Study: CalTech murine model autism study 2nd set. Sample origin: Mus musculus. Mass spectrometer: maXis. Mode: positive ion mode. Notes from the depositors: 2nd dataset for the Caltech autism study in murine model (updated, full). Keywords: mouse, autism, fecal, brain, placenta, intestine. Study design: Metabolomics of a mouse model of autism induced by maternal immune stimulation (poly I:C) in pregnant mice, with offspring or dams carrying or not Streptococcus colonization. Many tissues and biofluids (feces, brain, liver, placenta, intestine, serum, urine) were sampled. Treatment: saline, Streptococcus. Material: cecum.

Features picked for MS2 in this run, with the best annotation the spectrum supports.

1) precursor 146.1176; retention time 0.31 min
DOMINANT	146.118 [C7H16NO2+ precursor]
MINOR	87.044 [C4H7O2+ (loss of C3H9N)]
TRACE	86.096 [C5H12N+ (loss of C2H4O2)] / 88.045 / 112.110 / 128.108 [C7H14NO+ (loss of H2O)] / 128.128 / 129.114 / 130.051 / 130.086 [C6H12NO2+ (loss of CH4)]
Interpretation: Composition C7H16NO2+; not identified further. Confidence 1.00.

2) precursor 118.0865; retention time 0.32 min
DOMINANT	118.087 [C5H12NO2+ precursor]
MAJOR	101.060 [C5H9O2+ (loss of NH3)]
MINOR	100.076 [C5H10NO+ (loss of H2O)]
TRACE	83.051
Interpretation: Composition C5H12NO2+; not identified further. Confidence 1.00.

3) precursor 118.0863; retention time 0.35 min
DOMINANT	118.086 [C5H12NO2+ precursor]
MAJOR	101.060 [C5H9O2+ (loss of NH3)]
MINOR	100.076 [C5H10NO+ (loss of H2O)]
TRACE	83.049 [C5H7O+ (loss of H2O + NH3)]
Interpretation: Composition C5H12NO2+; not identified further. Confidence 1.00.

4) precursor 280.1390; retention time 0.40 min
DOMINANT	262.129 [C11H20NO6+ (loss of H2O)] / 280.139 [C11H22NO7+ precursor]
MINOR	112.076 [C6H10NO+] / 118.086 [C5H12NO2+] / 130.085 / 142.087 [C7H12NO2+] / 244.117 [C11H18NO5+ (loss of 2 H2O)] / 262.088 / 263.129
TRACE	136.075
Interpretation: Level 3: related to the [M+H]+ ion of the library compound, CC(CO)NC(C=O)C(O)C(O)C(O)CO, with +C2H2O (+42.0106 Da). (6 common, 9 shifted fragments) Likely C11H21NO7, observed as [M+H]+. The scaffold is a hypothesis.

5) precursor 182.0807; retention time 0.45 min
DOMINANT	182.081 [C9H12NO3+ precursor]
MAJOR	136.076 [C8H10NO+ (loss of CH2O2)] / 165.053
MINOR	96.045 [C5H6NO+ (loss of C4H6O2)] / 123.043 [C7H7O2+ (loss of C2H5NO)] / 137.083 [C8H11NO+•]
TRACE	119.049 [C8H7O+ (loss of CH5NO2)] / 159.080 / 165.027 / 166.051
Interpretation: Likely formula C9H11NO3 ([M+H]+, ion C9H12NO3+). Confidence 1.00.
Ranked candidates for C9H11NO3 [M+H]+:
- Tyrosine, NC(Cc1ccc(O)cc1)C(=O)O (0.34)
- o-Tyrosine, NC(Cc1ccccc1O)C(=O)O (0.06)
- not listed (0.60)

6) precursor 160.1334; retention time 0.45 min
DOMINANT	160.133 [C8H18NO2+ precursor]
MAJOR	100.077 [C5H10NO+ (loss of C3H8O)]
MINOR	142.087 / 142.123 [C8H16NO+ (loss of H2O)]
TRACE	86.062 / 86.097 [C5H12N+ (loss of C3H6O2)] / 101.058 / 116.072 [C5H10NO2+ (loss of C3H8)] / 129.098 / 142.050
Interpretation: Composition C8H18NO2+; not identified further. Confidence 0.99.

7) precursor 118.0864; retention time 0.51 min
DOMINANT	118.087 [C5H12NO2+ precursor]
MAJOR	101.059 [C5H9O2+ (loss of NH3)]
MINOR	100.076 [C5H10NO+ (loss of H2O)] / 101.021
TRACE	83.052 / 90.022 / 99.047 / 102.093
Interpretation: Composition C5H12NO2+; not identified further. Confidence 0.92.

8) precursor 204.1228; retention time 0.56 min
DOMINANT	204.123 [C9H18NO4+ precursor]
MAJOR	158.117 [C8H16NO2+ (loss of CH2O2)]
MINOR	84.081 [C5H10N+] / 86.097 [C5H12N+] / 111.045 [C6H7O2+ (loss of C3H11NO2)] / 112.075 / 114.055 [C5H8NO2+ (loss of C4H10O2)] / 130.086 [C6H12NO2+ (loss of C3H6O2)] / 132.098 / 173.046
Interpretation: Composition C9H18NO4+; not identified further. Class: Carboxylic acids and derivatives. Confidence 0.97.

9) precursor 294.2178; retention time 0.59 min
DOMINANT	206.118 [C12H16NO2+ (loss of C4H12N2)] / 294.217 [C16H28N3O2+ precursor]
MAJOR	276.144 / 277.191 [C16H25N2O2+ (loss of NH3)]
MINOR	207.122 / 223.145 [C12H19N2O2+ (loss of C4H9N)] / 230.139 / 258.131
TRACE	277.150 / 278.195
Interpretation: Likely formula C16H27N3O2 ([M+H]+, ion C16H28N3O2+). Confidence 0.92.

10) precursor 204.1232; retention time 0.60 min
DOMINANT	204.124 [C9H18NO4+ precursor]
MAJOR	86.097 [C5H12N+] / 144.104 / 158.119 [C8H16NO2+ (loss of CH2O2)]
MINOR	84.082 / 102.053 / 111.044 [C6H7O2+ (loss of C3H11NO2)] / 112.075 [C6H10NO+ (loss of C3H8O3)] / 132.104 / 168.063
Interpretation: Composition C9H18NO4+; not identified further. Confidence 0.99.

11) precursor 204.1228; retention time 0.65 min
DOMINANT	204.122 [C9H18NO4+ precursor]
MAJOR	130.049 [C5H8NO3+ (loss of C4H10O)] / 158.117 [C8H16NO2+ (loss of CH2O2)]
MINOR	86.097 [C5H12N+] / 96.045 [C5H6NO+] / 112.076 [C6H10NO+ (loss of C3H8O3)] / 130.086 [C6H12NO2+ (loss of C3H6O2)] / 132.104 / 140.070 / 148.055
Interpretation: Composition C9H18NO4+; not identified further. Confidence 1.00.

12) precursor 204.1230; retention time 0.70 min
DOMINANT	204.123 [C9H18NO4+ precursor]
MINOR	86.096 [C5H12N+] / 104.071 [C4H10NO2+] / 112.076 [C6H10NO+ (loss of C3H8O3)] / 130.048 / 140.072 / 148.060 [C5H10NO4+ (loss of C4H8)] / 158.117 [C8H16NO2+ (loss of CH2O2)] / 162.055
TRACE	186.073
Interpretation: Composition C9H18NO4+; not identified further. Confidence 1.00.

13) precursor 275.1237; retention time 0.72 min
DOMINANT	112.076 [C6H10NO+] / 257.112 [C11H17N2O5+ (loss of H2O)] / 275.123 [C11H19N2O6+ precursor]
MAJOR	175.107 [C7H15N2O3+]
MINOR	84.084 / 113.078 / 159.026 / 197.091 [C9H13N2O3+ (loss of C2H6O3)] / 215.102 [C9H15N2O4+ (loss of C2H4O2)] / 258.116
Interpretation: Likely formula C11H18N2O6 ([M+H]+, ion C11H19N2O6+). Confidence 0.93.
Ranked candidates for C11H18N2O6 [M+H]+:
- CC(=O)NCCCC(NC(=O)CCC(=O)O)C(=O)O (in silico) (0.16)
- CC(=O)NC(CCCNC(=O)CCC(=O)O)C(=O)O (in silico) (0.05)
- not listed (0.79)

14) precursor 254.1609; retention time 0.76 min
DOMINANT	137.046 [C5H5N4O+] / 195.113 [C10H15N2O2+ (loss of CH5N3)] / 254.161 [C11H20N5O2+ precursor]
MINOR	120.080 / 121.049 / 125.072 [C6H9N2O+] / 138.049 / 167.118 [C9H15N2O+ (loss of C2H5N3O)] / 194.128 [C10H16N3O+ (loss of CH4N2O)] / 196.114
Interpretation: Likely formula C11H19N5O2 ([M+H]+, ion C11H20N5O2+). Confidence 0.93.
Ranked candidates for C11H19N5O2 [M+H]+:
- Verpacamide A, NC(N)=NCCCC1NC(=O)C2CCCN2C1=O (0.30)
- not listed (0.70)

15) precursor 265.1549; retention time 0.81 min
DOMINANT	166.086 [C9H12NO2+ (loss of C5H9NO)]
MAJOR	100.074 / 120.082 [C8H10N+]
MINOR	110.061 [C6H8NO+] / 120.044 [C7H6NO+] / 131.050 [C9H7O+] / 133.039 [C7H5N2O+] / 149.033 / 150.076 / 167.081 [C8H11N2O2+ (loss of C6H10O)]
Interpretation: Likely formula C14H20N2O3 ([M+H]+, ion C14H21N2O3+). Confidence 0.93.
Ranked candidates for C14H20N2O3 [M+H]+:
- 2-(5-aminopentanoylamino)-3-phenylpropanoic acid, NCCCCC(=O)NC(Cc1ccccc1)C(=O)O (0.32)
- 2-(4-aminopentanoylamino)-3-phenylpropanoic acid, CC(N)CCC(=O)NC(Cc1ccccc1)C(=O)O (0.03)
- not listed (0.65)

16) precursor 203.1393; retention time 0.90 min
DOMINANT	132.102 [C6H14NO2+ (loss of C3H5NO)] / 203.140 [C9H19N2O3+ precursor]
MAJOR	86.096 [C5H12N+] / 157.134 [C8H17N2O+ (loss of CH2O2)]
MINOR	84.078 / 130.053 / 138.105 / 142.021 / 161.071 / 185.129 [C9H17N2O2+ (loss of H2O)]
Interpretation: Likely formula C9H18N2O3 ([M+H]+, ion C9H19N2O3+). Confidence 0.94.
Ranked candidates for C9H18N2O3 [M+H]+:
- Ala-Leu, CC(C)CC(NC(=O)C(C)N)C(=O)O (0.25)
- Ala-Ile, CCC(C)C(NC(=O)C(C)N)C(=O)O (0.13)
- not listed (0.62)

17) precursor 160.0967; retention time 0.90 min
DOMINANT	100.076 [C5H10NO+ (loss of C2H4O2)]
MAJOR	160.097 [C7H14NO3+ precursor]
MINOR	86.060 [C4H8NO+ (loss of C3H6O2)] / 97.967 / 101.063 / 115.084 / 118.089 / 137.064 / 142.084 / 146.164
Interpretation: Likely formula C7H13NO3 ([M+H]+, ion C7H14NO3+). Confidence 0.93.
Ranked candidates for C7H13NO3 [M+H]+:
- C2:0 N-Acyl 5-aminovaleric acid, CC(=O)NCCCCC(=O)O (0.25)
- not listed (0.75)

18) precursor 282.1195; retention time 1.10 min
DOMINANT	137.047 [C7H7NO2+•] / 150.078 [C6H8N5+]
MINOR	134.060 [C8H8NO+] / 136.063 [C5H6N5+] / 137.024 [C7H5O3+] / 224.098 / 235.148 / 262.094 / 263.131 / 282.120 [C11H16N5O4+ precursor]
Interpretation: Composition C11H16N5O4+; not identified further. Class: Purine nucleosides. Confidence 0.97.

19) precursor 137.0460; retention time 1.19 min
DOMINANT	137.045 [C5H5N4O+ precursor]
MINOR	91.056 / 109.027 [C4H3N3O+•] / 109.064 / 119.036 [C5H3N4+ (loss of H2O)] / 120.043 [C5H4N4+•]
TRACE	121.067
Interpretation: Likely formula C5H4N4O ([M+H]+, ion C5H5N4O+). Confidence 0.95.
Ranked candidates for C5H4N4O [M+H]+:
- 3-hydroxyimidazo[4,5-d]pyridazine, On1cnc2cnncc21 (0.11)
- 9-hydroxypurine, On1cnc2cncnc21 (0.06)
- Allopurinol, Oc1ncnc2n[nH]cc12 (0.04)
- not listed (0.79)

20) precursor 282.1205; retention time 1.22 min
DOMINANT	150.077 / 282.121 [C11H16N5O4+ precursor]
MINOR	136.072 [C3H10N3O3+] / 137.052 / 151.079 / 166.074 / 235.145 / 241.081 / 263.155 / 280.141
Interpretation: Composition C11H16N5O4+; not identified further. Confidence 0.97.

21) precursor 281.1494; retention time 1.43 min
DOMINANT	281.150 [C14H21N2O4+ precursor]
MINOR	134.060 [C8H8NO+] / 136.076 [C8H10NO+] / 235.144 [C13H19N2O2+ (loss of CH2O2)]
TRACE	116.070 [C5H10NO2+] / 121.068 / 148.076 [C9H10NO+] / 176.068 / 182.068 [C8H10N2O3+•] / 234.102 [C12H14N2O3+•]
Interpretation: Ion formula probably C14H21N2O4+. Confidence 0.60.

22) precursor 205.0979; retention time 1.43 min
DOMINANT	188.071 [C11H10NO2+ (loss of NH3)]
MAJOR	146.059 / 159.091 [C10H11N2+ (loss of CH2O2)]
MINOR	81.033 [C5H5O+] / 132.093 / 136.115 / 148.113 / 158.073 / 186.113 / 189.073
Interpretation: Likely formula C11H12N2O2 ([M+H]+, ion C11H13N2O2+). Confidence 0.91.
Ranked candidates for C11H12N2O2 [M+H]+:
- Tryptophan, NC(Cc1c[nH]c2ccccc12)C(=O)O (0.25)
- not listed (0.75)

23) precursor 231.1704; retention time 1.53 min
DOMINANT	86.097 [C5H12N+] / 231.171 [C11H23N2O3+ precursor]
MINOR	116.071 [C5H10NO2+] / 132.102 [C6H14NO2+ (loss of C5H9NO)] / 185.165 [C10H21N2O+ (loss of CH2O2)]
TRACE	87.101 / 117.075 / 130.087 [C6H12NO2+] / 175.119 / 187.143 [C9H19N2O2+ (loss of C2H4O)]
Interpretation: Likely formula C11H22N2O3 ([M+H]+, ion C11H23N2O3+). Class: Carboxylic acids and derivatives. Confidence 0.96.
Ranked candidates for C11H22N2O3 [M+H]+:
- CCCCNCC(=O)NC(C(=O)O)C(C)C (0.30)
- Leucylvaline, CC(C)CC(N)C(=O)NC(C(=O)O)C(C)C (0.12)
- H-Ile-Val-OH, CCC(C)C(N)C(=O)NC(C(=O)O)C(C)C (0.07)
- Valylleucine, CC(C)CC(NC(=O)C(N)C(C)C)C(=O)O (0.04)
- not listed (0.47)

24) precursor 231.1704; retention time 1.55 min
DOMINANT	231.170 [C11H23N2O3+ precursor]
MAJOR	86.097 [C5H12N+]
MINOR	116.070 [C5H10NO2+] / 132.102 [C6H14NO2+ (loss of C5H9NO)] / 185.166 [C10H21N2O+ (loss of CH2O2)]
TRACE	87.100 / 117.075 / 118.089 / 184.111 / 213.161 [C11H21N2O2+ (loss of H2O)]
Interpretation: Likely formula C11H22N2O3 ([M+H]+, ion C11H23N2O3+). Confidence 0.96.
Ranked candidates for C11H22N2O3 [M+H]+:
- CCCCNCC(=O)NC(C(=O)O)C(C)C (0.30)
- Leucylvaline, CC(C)CC(N)C(=O)NC(C(=O)O)C(C)C (0.12)
- H-Ile-Val-OH, CCC(C)C(N)C(=O)NC(C(=O)O)C(C)C (0.07)
- Valylleucine, CC(C)CC(NC(=O)C(N)C(C)C)C(=O)O (0.04)
- not listed (0.47)

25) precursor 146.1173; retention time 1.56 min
DOMINANT	86.098 [C5H12N+ (loss of C2H4O2)] / 146.117 [C7H16NO2+ precursor]
MINOR	87.101 / 102.090 / 107.056 / 118.066 / 122.020 / 123.872
TRACE	113.058 / 122.087
Interpretation: Composition C7H16NO2+; not identified further. Class: Carboxylic acids and derivatives. Confidence 0.92.

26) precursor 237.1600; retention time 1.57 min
DOMINANT	237.160 [C13H21N2O2+ precursor]
MAJOR	220.133 [C13H18NO2+ (loss of NH3)]
MINOR	121.064 [C8H9O+] / 149.060 [C9H9O2+ (loss of C4H12N2)]
TRACE	84.081 [C5H10N+] / 129.102 [C6H13N2O+] / 166.087 [C9H12NO2+ (loss of C4H9N)] / 178.073 / 192.064 / 221.135
Interpretation: Likely formula C13H20N2O2 ([M+H]+, ion C13H21N2O2+). Confidence 0.83.
Ranked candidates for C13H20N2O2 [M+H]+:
- N-(4-aminobutyl)-3-(2-hydroxyphenyl)propanamide, NCCCCNC(=O)CCc1ccccc1O (0.31)
- N-(4-aminobutyl)-3-(4-hydroxyphenyl)propanimidic acid, NCCCCNC(=O)CCc1ccc(O)cc1 (0.09)
- not listed (0.60)

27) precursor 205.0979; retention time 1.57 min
DOMINANT	188.071 [C11H10NO2+ (loss of NH3)]
MAJOR	146.060 [C9H8NO+ (loss of C2H5NO)] / 205.097 [C11H13N2O2+ precursor]
MINOR	118.065 [C8H8N+ (loss of C3H5NO2)] / 144.080 [C10H10N+ (loss of CH3NO2)] / 159.093 / 189.074
TRACE	84.080 / 132.082 [C9H10N+ (loss of C2H3NO2)] / 158.083
Interpretation: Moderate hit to Tryptophan, NC(Cc1c[nH]c2ccccc12)C(=O)O; C11H12N2O2 as [M+H]+. The formula is firmer than the structure. Could also be O=C(O)CNCc1c[nH]c2ccccc12.

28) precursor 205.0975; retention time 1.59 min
DOMINANT	188.071 [C11H10NO2+ (loss of NH3)]
MAJOR	146.060 [C9H8NO+ (loss of C2H5NO)]
MINOR	116.073 / 144.081 [C10H10N+ (loss of CH3NO2)] / 159.092 [C10H11N2+ (loss of CH2O2)] / 189.071 / 205.096 [C11H13N2O2+ precursor]
TRACE	118.066 [C8H8N+ (loss of C3H5NO2)] / 142.066 [C10H8N+ (loss of CH5NO2)] / 158.086
Interpretation: C11H12N2O2, [M+H]+: Tryptophan or an isomer (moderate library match). NC(Cc1c[nH]c2ccccc12)C(=O)O Could also be O=C(O)CNCc1c[nH]c2ccccc12.

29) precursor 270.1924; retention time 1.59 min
DOMINANT	270.191 [C12H24N5O2+ precursor]
MAJOR	183.150 [C10H19N2O+ (loss of C2H5N3O)] / 211.145 [C11H19N2O2+ (loss of CH5N3)]
MINOR	212.145 / 253.168 [C12H21N4O2+ (loss of NH3)]
TRACE	116.070 [C5H10NO2+] / 129.102 [C6H13N2O+] / 166.123 [C10H16NO+] / 211.118 [C9H15N4O2+ (loss of C3H9N)] / 224.127
Interpretation: Likely formula C12H23N5O2 ([M+H]+, ion C12H24N5O2+). Confidence 0.93.
Ranked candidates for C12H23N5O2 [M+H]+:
- cyclo(L-Leu-Arg), CC(C)CC1NC(=O)C(CCCNC(=N)N)NC1=O (0.36)
- CCC(C)C1NC(=O)C(CCCNC(=N)N)NC1=O (in silico) (0.08)
- not listed (0.56)

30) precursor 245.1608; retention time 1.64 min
DOMINANT	114.066 [C4H8N3O+] / 245.161 [C10H21N4O3+ precursor]
MINOR	86.098 [C5H12N+] / 132.102 [C6H14NO2+] / 151.075
TRACE	116.072 / 182.064 / 182.130 [C9H16N3O+ (loss of CH5NO2)] / 227.138 / 228.072
Interpretation: Likely formula C10H20N4O3 ([M+H]+, ion C10H21N4O3+). Confidence 0.94.
Ranked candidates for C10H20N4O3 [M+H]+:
- CCC(C)C(NC(=O)CN(C)C(=N)N)C(=O)O (0.07)
- CC(C)CC(NC(=O)CN(C)C(=N)N)C(=O)O (0.05)
- not listed (0.88)
